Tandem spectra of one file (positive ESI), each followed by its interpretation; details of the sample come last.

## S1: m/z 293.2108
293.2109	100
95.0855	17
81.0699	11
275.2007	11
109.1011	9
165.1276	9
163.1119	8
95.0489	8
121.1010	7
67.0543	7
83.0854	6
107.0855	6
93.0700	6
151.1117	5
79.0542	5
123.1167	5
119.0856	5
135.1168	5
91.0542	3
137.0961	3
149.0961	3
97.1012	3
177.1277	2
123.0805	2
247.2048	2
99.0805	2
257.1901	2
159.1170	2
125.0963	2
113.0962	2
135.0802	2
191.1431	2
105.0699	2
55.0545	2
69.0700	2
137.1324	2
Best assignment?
Ion formula C18H29O3+; adduct and structure open. Likely class: Fatty Acyls. Eluted at 12.1 min.
Peak formulas, by exact mass: m/z 293.2109 C18H29O3+ precursor; m/z 275.2007 C18H27O2+ loss of H2O; m/z 257.1901 C18H25O+ loss of 2 H2O; m/z 247.2048 C17H27O+ loss of CH2O2; m/z 191.1431 C13H19O+; m/z 177.1277 C12H17O+; m/z 165.1276 C11H17O+; m/z 163.1119 C11H15O+; m/z 159.1170 C12H15+; m/z 151.1117 C10H15O+; m/z 149.0961 C10H13O+; m/z 137.1324 C10H17+; m/z 137.0961 C9H13O+; m/z 135.1168 C10H15+; m/z 135.0802 C9H11O+; m/z 125.0963 C8H13O+; m/z 123.1167 C9H15+; m/z 123.0805 C8H11O+; m/z 121.1010 C9H13+; m/z 119.0856 C9H11+; m/z 113.0962 C7H13O+; m/z 109.1011 C8H13+; m/z 107.0855 C8H11+; m/z 105.0699 C8H9+; m/z 99.0805 C6H11O+; m/z 97.1012 C7H13+; m/z 95.0855 C7H11+; m/z 95.0489 C6H7O+; m/z 93.0700 C7H9+; m/z 91.0542 C7H7+; m/z 83.0854 C6H11+; m/z 81.0699 C6H9+; m/z 79.0542 C6H7+; m/z 69.0700 C5H9+; m/z 67.0543 C5H7+; m/z 55.0545 C4H7+

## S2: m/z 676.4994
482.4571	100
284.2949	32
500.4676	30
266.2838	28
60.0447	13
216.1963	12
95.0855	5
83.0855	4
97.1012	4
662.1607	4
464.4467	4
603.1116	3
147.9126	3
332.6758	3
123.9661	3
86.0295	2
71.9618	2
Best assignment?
C36H70NO10+; most likely C36H69NO10 as [M+H]+. No structure assigned. Eluted at 13.4 min.
Chance of each structure for C36H69NO10 [M+H]+: CCCCCCCCCCCCCCCC(O)C(COC1OC(C(=O)O)C(O)C(O)C1O)NC(=O)C(O)CCCCCCCCCC (in silico) 19%; something else 81%
Peak formulas, by exact mass: m/z 500.4676 C30H62NO4+; m/z 482.4571 C30H60NO3+; m/z 284.2949 C18H38NO+; m/z 266.2838 C18H36N+; m/z 216.1963 C12H26NO2+; m/z 97.1012 C7H13+; m/z 95.0855 C7H11+; m/z 83.0855 C6H11+; m/z 60.0447 C2H6NO+

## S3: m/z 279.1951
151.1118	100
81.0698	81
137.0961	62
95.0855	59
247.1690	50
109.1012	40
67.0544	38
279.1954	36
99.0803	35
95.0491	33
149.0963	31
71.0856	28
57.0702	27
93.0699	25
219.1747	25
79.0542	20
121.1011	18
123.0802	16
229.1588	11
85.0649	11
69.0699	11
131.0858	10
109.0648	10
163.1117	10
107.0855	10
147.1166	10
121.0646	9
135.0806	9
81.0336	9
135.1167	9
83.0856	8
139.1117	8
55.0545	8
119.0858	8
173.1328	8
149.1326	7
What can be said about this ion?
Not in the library, but it fragments like FA 18:3;O offset by -16.0313 = -CH4. So [M+H]+ of C17H26O3. Treat the relationship as a lead only. Eluted at 12.4 min.
Peak formulas, by exact mass: m/z 279.1954 C17H27O3+ precursor; m/z 163.1117 C11H15O+; m/z 151.1118 C10H15O+; m/z 149.1326 C11H17+; m/z 149.0963 C10H13O+; m/z 147.1166 C11H15+; m/z 137.0961 C9H13O+; m/z 135.1167 C10H15+; m/z 135.0806 C9H11O+; m/z 131.0858 C10H11+; m/z 123.0802 C8H11O+; m/z 121.1011 C9H13+; m/z 121.0646 C8H9O+; m/z 119.0858 C9H11+; m/z 109.1012 C8H13+; m/z 109.0648 C7H9O+; m/z 107.0855 C8H11+; m/z 99.0803 C6H11O+; m/z 95.0855 C7H11+; m/z 95.0491 C6H7O+; m/z 93.0699 C7H9+; m/z 83.0856 C6H11+; m/z 81.0698 C6H9+; m/z 81.0336 C5H5O+; m/z 79.0542 C6H7+; m/z 71.0856 C5H11+; m/z 69.0699 C5H9+; m/z 67.0544 C5H7+; m/z 57.0702 C4H9+; m/z 55.0545 C4H7+

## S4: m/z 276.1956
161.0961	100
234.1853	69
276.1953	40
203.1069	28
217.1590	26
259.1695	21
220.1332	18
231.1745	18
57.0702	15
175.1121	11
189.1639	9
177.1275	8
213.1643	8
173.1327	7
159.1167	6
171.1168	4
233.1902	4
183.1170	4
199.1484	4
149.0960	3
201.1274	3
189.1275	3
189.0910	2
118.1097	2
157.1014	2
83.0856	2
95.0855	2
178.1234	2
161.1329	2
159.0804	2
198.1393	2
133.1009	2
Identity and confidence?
Ion formula C17H26NO2+; adduct and structure open. Eluted at 11.9 min.
Peak formulas, by exact mass: m/z 276.1953 C17H26NO2+ precursor; m/z 259.1695 C17H23O2+ loss of NH3; m/z 234.1853 C15H24NO+ loss of C2H2O; m/z 231.1745 C16H23O+ loss of CH3NO; m/z 220.1332 C13H18NO2+ loss of C4H8; m/z 217.1590 C15H21O+ loss of C2H5NO; m/z 213.1643 C16H21+ loss of CH5NO2; m/z 203.1069 C13H15O2+ loss of C4H11N; m/z 189.1639 C14H21+ loss of C3H5NO2; m/z 177.1275 C12H17O+ loss of C5H9NO; m/z 175.1121 C12H15O+; m/z 173.1327 C13H17+; m/z 171.1168 C13H15+; m/z 161.0961 C11H13O+; m/z 159.1167 C12H15+; m/z 57.0702 C4H9+

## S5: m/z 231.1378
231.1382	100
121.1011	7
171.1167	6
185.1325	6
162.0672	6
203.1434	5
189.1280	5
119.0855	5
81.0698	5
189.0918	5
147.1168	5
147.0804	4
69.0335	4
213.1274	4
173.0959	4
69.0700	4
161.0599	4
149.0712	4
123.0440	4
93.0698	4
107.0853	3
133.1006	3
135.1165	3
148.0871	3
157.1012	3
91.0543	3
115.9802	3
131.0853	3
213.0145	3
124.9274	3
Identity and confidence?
Ion formula C15H19O2+; adduct and structure open. Eluted at 11.8 min.
Peak formulas, by exact mass: m/z 231.1382 C15H19O2+ precursor; m/z 213.1274 C15H17O+ loss of H2O; m/z 203.1434 C14H19O+ loss of CO; m/z 189.1280 C13H17O+ loss of C2H2O; m/z 189.0918 C12H13O2+ loss of C3H6; m/z 185.1325 C14H17+ loss of CH2O2; m/z 173.0959 C12H13O+ loss of C3H6O; m/z 171.1167 C13H15+ loss of C2H4O2; m/z 162.0672 C10H10O2+•; m/z 161.0599 C10H9O2+ loss of C5H10; m/z 157.1012 C12H13+ loss of C3H6O2; m/z 147.1168 C11H15+ loss of C4H4O2; m/z 147.0804 C10H11O+ loss of C5H8O; m/z 135.1165 C10H15+ loss of C5H4O2; m/z 133.1006 C10H13+ loss of C5H6O2; m/z 131.0853 C10H11+; m/z 123.0440 C7H7O2+; m/z 121.1011 C9H13+; m/z 119.0855 C9H11+; m/z 107.0853 C8H11+; m/z 93.0698 C7H9+; m/z 91.0543 C7H7+; m/z 81.0698 C6H9+; m/z 69.0700 C5H9+; m/z 69.0335 C4H5O+

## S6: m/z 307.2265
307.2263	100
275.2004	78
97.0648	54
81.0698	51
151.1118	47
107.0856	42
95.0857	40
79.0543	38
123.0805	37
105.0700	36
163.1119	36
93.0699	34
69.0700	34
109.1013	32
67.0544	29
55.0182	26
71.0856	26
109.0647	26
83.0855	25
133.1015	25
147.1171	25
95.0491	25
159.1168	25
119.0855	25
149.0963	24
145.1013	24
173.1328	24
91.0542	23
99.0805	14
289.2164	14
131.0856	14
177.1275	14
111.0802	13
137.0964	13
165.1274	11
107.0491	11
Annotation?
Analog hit: FA 18:3;O2 | [M+H-H2O]+ | delta +14.0157 | +CH2. That gives C19H31O3+. Most simply one more CH2 (methylated form or homolog), position undetermined. The formula is firmer than the structure. Eluted at 12.2 min.
Peak formulas, by exact mass: m/z 307.2263 C19H31O3+ precursor; m/z 289.2164 C19H29O2+ loss of H2O; m/z 275.2004 C18H27O2+ loss of CH4O; m/z 177.1275 C12H17O+; m/z 173.1328 C13H17+; m/z 165.1274 C11H17O+; m/z 163.1119 C11H15O+; m/z 159.1168 C12H15+; m/z 151.1118 C10H15O+; m/z 149.0963 C10H13O+; m/z 147.1171 C11H15+; m/z 145.1013 C11H13+; m/z 137.0964 C9H13O+; m/z 133.1015 C10H13+; m/z 131.0856 C10H11+; m/z 123.0805 C8H11O+; m/z 119.0855 C9H11+; m/z 111.0802 C7H11O+; m/z 109.1013 C8H13+; m/z 109.0647 C7H9O+; m/z 107.0856 C8H11+; m/z 107.0491 C7H7O+; m/z 105.0700 C8H9+; m/z 99.0805 C6H11O+; m/z 97.0648 C6H9O+; m/z 95.0857 C7H11+; m/z 95.0491 C6H7O+; m/z 93.0699 C7H9+; m/z 91.0542 C7H7+; m/z 83.0855 C6H11+; m/z 81.0698 C6H9+; m/z 79.0543 C6H7+; m/z 69.0700 C5H9+; m/z 67.0544 C5H7+; m/z 55.0182 C3H3O+

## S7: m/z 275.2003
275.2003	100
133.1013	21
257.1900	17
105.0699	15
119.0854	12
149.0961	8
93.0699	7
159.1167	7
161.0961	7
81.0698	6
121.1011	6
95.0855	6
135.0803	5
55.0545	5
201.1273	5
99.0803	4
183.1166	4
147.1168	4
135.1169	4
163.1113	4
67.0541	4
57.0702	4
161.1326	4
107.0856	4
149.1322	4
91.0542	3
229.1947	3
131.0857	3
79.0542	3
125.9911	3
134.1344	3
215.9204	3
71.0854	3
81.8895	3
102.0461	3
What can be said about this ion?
Ion formula C18H27O2+; adduct and structure open. Eluted at 12.1 min.
Peak formulas, by exact mass: m/z 275.2003 C18H27O2+ precursor; m/z 257.1900 C18H25O+ loss of H2O; m/z 229.1947 C17H25+ loss of CH2O2; m/z 201.1273 C14H17O+ loss of C4H10O; m/z 163.1113 C11H15O+; m/z 161.1326 C12H17+; m/z 161.0961 C11H13O+; m/z 159.1167 C12H15+; m/z 149.1322 C11H17+; m/z 149.0961 C10H13O+; m/z 147.1168 C11H15+; m/z 135.1169 C10H15+; m/z 135.0803 C9H11O+; m/z 133.1013 C10H13+; m/z 131.0857 C10H11+; m/z 121.1011 C9H13+; m/z 119.0854 C9H11+; m/z 107.0856 C8H11+; m/z 105.0699 C8H9+; m/z 102.0461 C8H6+•; m/z 99.0803 C6H11O+; m/z 95.0855 C7H11+; m/z 93.0699 C7H9+; m/z 91.0542 C7H7+; m/z 81.0698 C6H9+; m/z 79.0542 C6H7+; m/z 71.0854 C5H11+; m/z 67.0541 C5H7+; m/z 57.0702 C4H9+; m/z 55.0545 C4H7+

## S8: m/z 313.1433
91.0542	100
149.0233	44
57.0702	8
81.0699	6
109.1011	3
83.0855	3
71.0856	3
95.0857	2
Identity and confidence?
[M+H]+ of C19H20O4: Benzyl butyl phthalate, CCCCOC(=O)c1ccccc1C(=O)OCc1ccccc1, or an isomer much like it. Likely class: Benzene and substituted derivatives. Eluted at 12.9 min.
Chance of each structure for C19H20O4 [M+H]+: Benzyl butyl phthalate, CCCCOC(=O)c1ccccc1C(=O)OCc1ccccc1 93%; something else 7%
Peak formulas, by exact mass: m/z 149.0233 C8H5O3+; m/z 91.0542 C7H7+; m/z 81.0699 C6H9+; m/z 57.0702 C4H9+

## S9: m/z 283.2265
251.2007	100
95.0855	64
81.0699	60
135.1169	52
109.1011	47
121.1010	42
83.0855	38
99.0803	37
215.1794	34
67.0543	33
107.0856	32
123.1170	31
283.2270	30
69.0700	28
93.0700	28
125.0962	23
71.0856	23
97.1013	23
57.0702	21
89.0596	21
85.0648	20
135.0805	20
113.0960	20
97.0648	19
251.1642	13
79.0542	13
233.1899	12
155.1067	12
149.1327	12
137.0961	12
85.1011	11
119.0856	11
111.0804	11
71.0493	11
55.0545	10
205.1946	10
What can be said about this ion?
C17H31O3+; most likely C17H30O3 as [M+H]+. No structure assigned. Eluted at 12.0 min.
Peak formulas, by exact mass: m/z 283.2270 C17H31O3+ precursor; m/z 251.2007 C16H27O2+ loss of CH4O; m/z 233.1899 C16H25O+ loss of CH6O2; m/z 215.1794 C16H23+ loss of CH8O3; m/z 205.1946 C15H25+ loss of C2H6O3; m/z 155.1067 C9H15O2+; m/z 149.1327 C11H17+; m/z 137.0961 C9H13O+; m/z 135.1169 C10H15+; m/z 135.0805 C9H11O+; m/z 125.0962 C8H13O+; m/z 123.1170 C9H15+; m/z 121.1010 C9H13+; m/z 119.0856 C9H11+; m/z 113.0960 C7H13O+; m/z 111.0804 C7H11O+; m/z 109.1011 C8H13+; m/z 107.0856 C8H11+; m/z 99.0803 C6H11O+; m/z 97.1013 C7H13+; m/z 97.0648 C6H9O+; m/z 95.0855 C7H11+; m/z 93.0700 C7H9+; m/z 85.1011 C6H13+; m/z 85.0648 C5H9O+; m/z 83.0855 C6H11+; m/z 81.0699 C6H9+; m/z 79.0542 C6H7+; m/z 71.0856 C5H11+; m/z 71.0493 C4H7O+; m/z 69.0700 C5H9+; m/z 67.0543 C5H7+; m/z 57.0702 C4H9+; m/z 55.0545 C4H7+

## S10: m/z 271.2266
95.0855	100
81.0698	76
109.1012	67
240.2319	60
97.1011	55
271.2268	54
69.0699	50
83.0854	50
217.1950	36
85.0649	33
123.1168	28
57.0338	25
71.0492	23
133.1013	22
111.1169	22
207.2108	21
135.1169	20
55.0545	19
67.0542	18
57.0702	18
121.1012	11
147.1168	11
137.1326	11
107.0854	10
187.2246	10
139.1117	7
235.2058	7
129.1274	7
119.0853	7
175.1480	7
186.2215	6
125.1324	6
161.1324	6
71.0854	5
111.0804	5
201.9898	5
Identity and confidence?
Level 3: related to FA 18:2;O, with -C2H2 (-26.0157 Da). Likely C16H30O3, observed as [M+H]+. The scaffold is a hypothesis. Eluted at 12.5 min.
Peak formulas, by exact mass: m/z 271.2268 C16H31O3+ precursor; m/z 235.2058 C16H27O+ loss of 2 H2O; m/z 217.1950 C16H25+ loss of 3 H2O; m/z 147.1168 C11H15+; m/z 139.1117 C9H15O+; m/z 137.1326 C10H17+; m/z 135.1169 C10H15+; m/z 133.1013 C10H13+; m/z 123.1168 C9H15+; m/z 121.1012 C9H13+; m/z 119.0853 C9H11+; m/z 111.1169 C8H15+; m/z 111.0804 C7H11O+; m/z 109.1012 C8H13+; m/z 107.0854 C8H11+; m/z 97.1011 C7H13+; m/z 95.0855 C7H11+; m/z 85.0649 C5H9O+; m/z 83.0854 C6H11+; m/z 81.0698 C6H9+; m/z 71.0854 C5H11+; m/z 71.0492 C4H7O+; m/z 69.0699 C5H9+; m/z 67.0542 C5H7+; m/z 57.0702 C4H9+; m/z 57.0338 C3H5O+; m/z 55.0545 C4H7+

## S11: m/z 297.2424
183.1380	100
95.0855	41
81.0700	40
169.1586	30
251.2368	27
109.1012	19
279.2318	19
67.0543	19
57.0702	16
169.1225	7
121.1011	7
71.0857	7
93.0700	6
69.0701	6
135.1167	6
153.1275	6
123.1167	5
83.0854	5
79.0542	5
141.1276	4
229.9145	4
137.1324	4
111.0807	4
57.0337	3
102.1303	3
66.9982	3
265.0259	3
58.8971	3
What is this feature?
Ion formula C18H33O3+; adduct and structure open. Eluted at 13.1 min.
Peak formulas, by exact mass: m/z 279.2318 C18H31O2+ loss of H2O; m/z 251.2368 C17H31O+ loss of CH2O2; m/z 183.1380 C11H19O2+; m/z 169.1586 C11H21O+; m/z 169.1225 C10H17O2+; m/z 153.1275 C10H17O+; m/z 135.1167 C10H15+; m/z 123.1167 C9H15+; m/z 121.1011 C9H13+; m/z 109.1012 C8H13+; m/z 95.0855 C7H11+; m/z 93.0700 C7H9+; m/z 83.0854 C6H11+; m/z 81.0700 C6H9+; m/z 79.0542 C6H7+; m/z 71.0857 C5H11+; m/z 69.0701 C5H9+; m/z 67.0543 C5H7+; m/z 57.0702 C4H9+

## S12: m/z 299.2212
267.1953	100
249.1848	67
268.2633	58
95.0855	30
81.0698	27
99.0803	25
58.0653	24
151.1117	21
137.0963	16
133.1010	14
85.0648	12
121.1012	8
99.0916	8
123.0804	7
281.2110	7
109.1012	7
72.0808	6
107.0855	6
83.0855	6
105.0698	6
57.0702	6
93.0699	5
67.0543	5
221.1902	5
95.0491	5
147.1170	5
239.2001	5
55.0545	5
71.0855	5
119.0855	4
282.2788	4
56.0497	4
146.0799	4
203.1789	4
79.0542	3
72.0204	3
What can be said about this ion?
C17H31O4+; most likely C17H30O4 as [M+H]+. No structure assigned. Eluted at 12.4 min.
Peak formulas, by exact mass: m/z 281.2110 C17H29O3+ loss of H2O; m/z 267.1953 C16H27O3+ loss of CH4O; m/z 249.1848 C16H25O2+ loss of CH6O2; m/z 239.2001 C15H27O2+ loss of C2H4O2; m/z 221.1902 C15H25O+ loss of C2H6O3; m/z 151.1117 C10H15O+; m/z 147.1170 C11H15+; m/z 137.0963 C9H13O+; m/z 133.1010 C10H13+; m/z 123.0804 C8H11O+; m/z 121.1012 C9H13+; m/z 119.0855 C9H11+; m/z 109.1012 C8H13+; m/z 107.0855 C8H11+; m/z 105.0698 C8H9+; m/z 99.0803 C6H11O+; m/z 95.0855 C7H11+; m/z 95.0491 C6H7O+; m/z 93.0699 C7H9+; m/z 85.0648 C5H9O+; m/z 83.0855 C6H11+; m/z 81.0698 C6H9+; m/z 71.0855 C5H11+; m/z 67.0543 C5H7+; m/z 57.0702 C4H9+; m/z 55.0545 C4H7+

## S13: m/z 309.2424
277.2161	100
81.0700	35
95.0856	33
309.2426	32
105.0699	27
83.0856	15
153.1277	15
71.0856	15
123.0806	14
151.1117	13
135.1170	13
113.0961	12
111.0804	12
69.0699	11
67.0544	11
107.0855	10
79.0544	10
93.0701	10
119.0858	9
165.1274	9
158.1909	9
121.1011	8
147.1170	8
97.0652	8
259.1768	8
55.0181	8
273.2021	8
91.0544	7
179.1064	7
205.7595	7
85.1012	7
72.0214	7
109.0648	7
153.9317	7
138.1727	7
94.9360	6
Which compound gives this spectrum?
Ion formula C19H33O3+; adduct and structure open. Eluted at 13.0 min.
Peak formulas, by exact mass: m/z 309.2426 C19H33O3+ precursor; m/z 277.2161 C18H29O2+ loss of CH4O; m/z 179.1064 C11H15O2+; m/z 165.1274 C11H17O+; m/z 153.1277 C10H17O+; m/z 151.1117 C10H15O+; m/z 147.1170 C11H15+; m/z 135.1170 C10H15+; m/z 123.0806 C8H11O+; m/z 121.1011 C9H13+; m/z 119.0858 C9H11+; m/z 113.0961 C7H13O+; m/z 111.0804 C7H11O+; m/z 109.0648 C7H9O+; m/z 107.0855 C8H11+; m/z 105.0699 C8H9+; m/z 97.0652 C6H9O+; m/z 95.0856 C7H11+; m/z 93.0701 C7H9+; m/z 91.0544 C7H7+; m/z 85.1012 C6H13+; m/z 83.0856 C6H11+; m/z 81.0700 C6H9+; m/z 79.0544 C6H7+; m/z 71.0856 C5H11+; m/z 69.0699 C5H9+; m/z 67.0544 C5H7+; m/z 55.0181 C3H3O+

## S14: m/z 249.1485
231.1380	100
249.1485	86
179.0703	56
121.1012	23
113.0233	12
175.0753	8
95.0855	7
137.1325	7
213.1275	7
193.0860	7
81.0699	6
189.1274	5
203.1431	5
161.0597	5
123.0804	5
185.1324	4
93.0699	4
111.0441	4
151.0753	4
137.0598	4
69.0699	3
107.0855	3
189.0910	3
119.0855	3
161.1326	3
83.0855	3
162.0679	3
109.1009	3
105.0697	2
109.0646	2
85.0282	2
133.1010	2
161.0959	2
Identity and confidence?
C15H21O3+; most likely C15H20O3 as [M+H]+. No structure assigned. Eluted at 11.8 min.
Peak formulas, by exact mass: m/z 249.1485 C15H21O3+ precursor; m/z 231.1380 C15H19O2+ loss of H2O; m/z 213.1275 C15H17O+ loss of 2 H2O; m/z 203.1431 C14H19O+ loss of CH2O2; m/z 193.0860 C11H13O3+ loss of C4H8; m/z 189.1274 C13H17O+ loss of C2H4O2; m/z 179.0703 C10H11O3+ loss of C5H10; m/z 175.0753 C11H11O2+ loss of C4H10O; m/z 161.0597 C10H9O2+ loss of C5H12O; m/z 137.1325 C10H17+; m/z 123.0804 C8H11O+; m/z 121.1012 C9H13+; m/z 113.0233 C5H5O3+; m/z 95.0855 C7H11+; m/z 81.0699 C6H9+

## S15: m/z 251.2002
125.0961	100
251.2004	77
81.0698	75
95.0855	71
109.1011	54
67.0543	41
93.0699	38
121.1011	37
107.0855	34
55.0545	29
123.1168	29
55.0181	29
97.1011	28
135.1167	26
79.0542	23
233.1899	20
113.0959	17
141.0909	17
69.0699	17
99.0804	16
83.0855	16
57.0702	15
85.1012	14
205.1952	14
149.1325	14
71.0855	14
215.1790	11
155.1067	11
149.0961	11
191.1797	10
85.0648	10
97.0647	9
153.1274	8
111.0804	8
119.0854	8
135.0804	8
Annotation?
Ion formula C16H27O2+; adduct and structure open. Eluted at 12.3 min.
Peak formulas, by exact mass: m/z 251.2004 C16H27O2+ precursor; m/z 233.1899 C16H25O+ loss of H2O; m/z 215.1790 C16H23+ loss of 2 H2O; m/z 205.1952 C15H25+ loss of CH2O2; m/z 191.1797 C14H23+ loss of C2H4O2; m/z 155.1067 C9H15O2+ loss of C7H12; m/z 153.1274 C10H17O+ loss of C6H10O; m/z 149.1325 C11H17+; m/z 149.0961 C10H13O+; m/z 141.0909 C8H13O2+; m/z 135.1167 C10H15+; m/z 135.0804 C9H11O+; m/z 125.0961 C8H13O+; m/z 123.1168 C9H15+; m/z 121.1011 C9H13+; m/z 119.0854 C9H11+; m/z 113.0959 C7H13O+; m/z 111.0804 C7H11O+; m/z 109.1011 C8H13+; m/z 107.0855 C8H11+; m/z 99.0804 C6H11O+; m/z 97.1011 C7H13+; m/z 97.0647 C6H9O+; m/z 95.0855 C7H11+; m/z 93.0699 C7H9+; m/z 85.1012 C6H13+; m/z 85.0648 C5H9O+; m/z 83.0855 C6H11+; m/z 81.0698 C6H9+; m/z 79.0542 C6H7+; m/z 71.0855 C5H11+; m/z 69.0699 C5H9+; m/z 67.0543 C5H7+; m/z 57.0702 C4H9+; m/z 55.0545 C4H7+; m/z 55.0181 C3H3O+

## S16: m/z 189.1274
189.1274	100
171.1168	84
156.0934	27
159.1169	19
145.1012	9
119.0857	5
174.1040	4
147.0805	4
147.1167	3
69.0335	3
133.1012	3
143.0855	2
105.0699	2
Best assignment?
Ion formula C13H17O+; adduct and structure open. Eluted at 12.0 min.
Peak formulas, by exact mass: m/z 189.1274 C13H17O+ precursor; m/z 171.1168 C13H15+ loss of H2O; m/z 159.1169 C12H15+ loss of CH2O; m/z 156.0934 C12H12+•; m/z 147.0805 C10H11O+ loss of C3H6; m/z 145.1012 C11H13+ loss of C2H4O; m/z 119.0857 C9H11+ loss of C4H6O

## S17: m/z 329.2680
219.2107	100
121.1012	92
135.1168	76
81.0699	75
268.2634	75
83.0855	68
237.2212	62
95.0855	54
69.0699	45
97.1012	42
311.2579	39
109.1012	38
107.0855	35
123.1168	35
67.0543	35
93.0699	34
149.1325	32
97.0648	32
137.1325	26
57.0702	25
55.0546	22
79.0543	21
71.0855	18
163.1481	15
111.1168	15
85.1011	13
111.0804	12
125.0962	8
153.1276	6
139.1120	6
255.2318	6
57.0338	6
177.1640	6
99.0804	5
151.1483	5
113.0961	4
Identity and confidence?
Ion formula C19H37O4+; adduct and structure open. Likely class: Glycerolipids. Eluted at 12.5 min.
Peak formulas, by exact mass: m/z 311.2579 C19H35O3+ loss of H2O; m/z 255.2318 C16H31O2+ loss of C3H6O2; m/z 237.2212 C16H29O+ loss of C3H8O3; m/z 219.2107 C16H27+; m/z 177.1640 C13H21+; m/z 163.1481 C12H19+; m/z 153.1276 C10H17O+; m/z 151.1483 C11H19+; m/z 149.1325 C11H17+; m/z 139.1120 C9H15O+; m/z 137.1325 C10H17+; m/z 135.1168 C10H15+; m/z 125.0962 C8H13O+; m/z 123.1168 C9H15+; m/z 121.1012 C9H13+; m/z 113.0961 C7H13O+; m/z 111.1168 C8H15+; m/z 111.0804 C7H11O+; m/z 109.1012 C8H13+; m/z 107.0855 C8H11+; m/z 99.0804 C6H11O+; m/z 97.1012 C7H13+; m/z 97.0648 C6H9O+; m/z 95.0855 C7H11+; m/z 93.0699 C7H9+; m/z 85.1011 C6H13+; m/z 83.0855 C6H11+; m/z 81.0699 C6H9+; m/z 79.0543 C6H7+; m/z 71.0855 C5H11+; m/z 69.0699 C5H9+; m/z 67.0543 C5H7+; m/z 57.0702 C4H9+; m/z 57.0338 C3H5O+; m/z 55.0546 C4H7+

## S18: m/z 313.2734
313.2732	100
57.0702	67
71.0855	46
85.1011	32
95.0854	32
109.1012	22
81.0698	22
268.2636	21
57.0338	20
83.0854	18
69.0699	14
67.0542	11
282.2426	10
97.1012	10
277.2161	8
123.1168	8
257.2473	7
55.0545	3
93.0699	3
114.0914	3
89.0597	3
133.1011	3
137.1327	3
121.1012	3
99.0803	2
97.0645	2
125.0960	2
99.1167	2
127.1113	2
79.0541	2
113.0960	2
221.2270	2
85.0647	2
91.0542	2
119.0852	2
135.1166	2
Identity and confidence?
Ion formula C19H37O3+; adduct and structure open. Likely class: Glycerolipids. Eluted at 12.1 min.
Peak formulas, by exact mass: m/z 313.2732 C19H37O3+ precursor; m/z 257.2473 C16H33O2+ loss of C3H4O; m/z 133.1011 C10H13+; m/z 123.1168 C9H15+; m/z 109.1012 C8H13+; m/z 97.1012 C7H13+; m/z 95.0854 C7H11+; m/z 93.0699 C7H9+; m/z 85.1011 C6H13+; m/z 83.0854 C6H11+; m/z 81.0698 C6H9+; m/z 71.0855 C5H11+; m/z 69.0699 C5H9+; m/z 67.0542 C5H7+; m/z 57.0702 C4H9+; m/z 57.0338 C3H5O+; m/z 55.0545 C4H7+

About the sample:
Listed for the study as a whole: Synechococcus, environmental samples
Acquired on: Q Exactive
Preparation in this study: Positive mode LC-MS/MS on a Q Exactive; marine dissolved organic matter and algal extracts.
Study design: Interlaboratory comparison of LC-MS/MS profiling of marine dissolved organic matter and algal extracts. Samples from one lab were run in positive mode with replicate injections.
Run details: method: positive mode MS/MS, Q Exactive
Data set: DOM Interlab-LCMS 2021 - lab22
Tags: interlab study, DOM
